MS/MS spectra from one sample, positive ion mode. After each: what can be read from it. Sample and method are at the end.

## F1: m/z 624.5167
strong (over 40%):
546.487 [C35H64NO3+]
medium (10 to 40%):
268.263 [C17H34NO+] / 500.481 [C34H62NO+] / 547.490
weak (up to 10%):
55.054 / 67.054 [C5H7+] / 69.070 [C5H9+] / 81.070 [C6H9+] / 83.085 / 93.070 / 95.085 [C7H11+] / 97.101 / 107.085 / 109.101 / 121.101 / 135.116 / 250.252 [C17H32N+] / 278.247 [C18H32NO+] / 294.278 / 324.252 [C19H34NO3+] / 501.484 / 518.492 [C34H64NO2+] / 564.496 [C35H66NO4+] / 606.507 [C37H68NO5+] / 624.516 [C37H70NO6+ (precursor)]
Assignment: Ion formula C37H70NO6+; adduct and structure open. Retention time: 8.1 min.

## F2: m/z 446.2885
strong (over 40%):
69.070 [C5H9+] / 214.107 [C10H16NO4+]
medium (10 to 40%):
57.070 [C4H9+] / 81.070 [C6H9+] / 83.085 [C6H11+] / 95.085 [C7H11+] / 105.070 [C8H9+] / 119.085 [C9H11+] / 125.132 [C9H17+] / 145.101 [C11H13+] / 147.116 [C11H15+] / 159.116 [C12H15+] / 161.132 [C12H17+] / 168.101 [C9H14NO2+] / 170.117 [C9H16NO2+] / 189.091 [C12H13O2+] / 261.185 [C17H25O2+] / 285.184 [C19H25O2+] / 356.220 [C22H30NO3+] / 409.310 / 410.267 [C26H36NO3+] / 428.277
weak (up to 10%):
107.085 [C8H11+] / 109.101 [C8H13+] / 133.101 [C10H13+] / 138.018 [C6H4NO3+] / 182.117 [C10H16NO2+] / 215.179 [C16H23+]
Assignment: Ion formula C26H40NO5+; adduct and structure open. Retention time: 8.1 min.

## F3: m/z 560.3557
strong (over 40%):
208.096 [C11H14NO3+]
medium (10 to 40%):
67.054 [C5H7+] / 81.070 [C6H9+] / 93.070 [C7H9+] / 95.085 [C7H11+] / 109.101 [C8H13+] / 147.080 [C10H11O+] / 161.059 [C10H9O2+] / 176.070 [C10H10NO2+] / 189.091 [C12H13O2+] / 224.091 [C11H14NO4+] / 248.091 [C13H14NO4+] / 263.236 [C18H31O+]
weak (up to 10%):
69.070 [C5H9+] / 79.054 [C6H7+] / 83.085 [C6H11+] / 121.101 / 123.116 [C9H15+] / 133.064 [C9H9O+] / 148.039 [C8H6NO2+] / 178.086 [C10H12NO2+] / 207.101 [C12H15O3+] / 209.100 / 231.088 / 234.112 [C13H16NO3+] / 249.098 / 262.107 [C14H16NO4+] / 280.117 [C14H18NO5+]
Assignment: Ion formula C32H50NO7+; adduct and structure open. Retention time: 8.2 min.

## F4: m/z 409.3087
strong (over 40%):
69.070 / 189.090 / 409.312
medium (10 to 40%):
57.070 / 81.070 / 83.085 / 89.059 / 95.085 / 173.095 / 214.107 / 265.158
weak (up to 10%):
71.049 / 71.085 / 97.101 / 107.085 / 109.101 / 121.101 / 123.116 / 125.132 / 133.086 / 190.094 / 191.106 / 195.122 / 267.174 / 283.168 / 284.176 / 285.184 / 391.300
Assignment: No confident match or formula. Retention time: 8.1 min.

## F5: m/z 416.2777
strong (over 40%):
200.091 [C9H14NO4+] / 398.267 [C25H36NO3+]
medium (10 to 40%):
156.101 [C8H14NO2+] / 161.132 [C12H17+] / 168.101 [C9H14NO2+] / 182.117 [C10H16NO2+] / 214.107 [C10H16NO4+] / 326.210 [C21H28NO2+] / 344.221 [C21H30NO3+] / 380.257 [C25H34NO2+] / 399.271 / 416.278 [C25H38NO4+ (precursor)]
weak (up to 10%):
105.070 [C8H9+] / 119.085 [C9H11+] / 145.101 [C11H13+] / 147.116 [C11H15+] / 163.148 [C12H19+] / 170.117 [C9H16NO2+] / 182.081 [C9H12NO3+] / 195.065 / 201.095 / 213.163 [C16H21+] / 225.163 [C17H21+] / 243.173 [C17H23O+] / 261.184 [C17H25O2+] / 302.211 [C19H28NO2+] / 370.273 [C24H36NO2+] / 374.267 [C23H36NO3+]
Assignment: Level 3: related to the [M+H]+ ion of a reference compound, CCC(C)c1c(O)c(C(=O)C2C3C(C)CC(C)CC3C=CC2C2(C)OC2C)c(O)n1C, with -CH2 (-14.0157 Da). 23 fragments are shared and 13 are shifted. Likely C25H37NO4, observed as [M+H]+. Suggests one CH2 fewer (demethylated form or lower homolog). The formula is firmer than the structure. Retention time: 8.1 min.

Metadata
Organism or sample type: Alternaria
Mass spectrometer: Q Exactive
Sample: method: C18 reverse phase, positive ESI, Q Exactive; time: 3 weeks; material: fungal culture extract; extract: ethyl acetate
Title: Chemical and Genetic Fungal Diversity
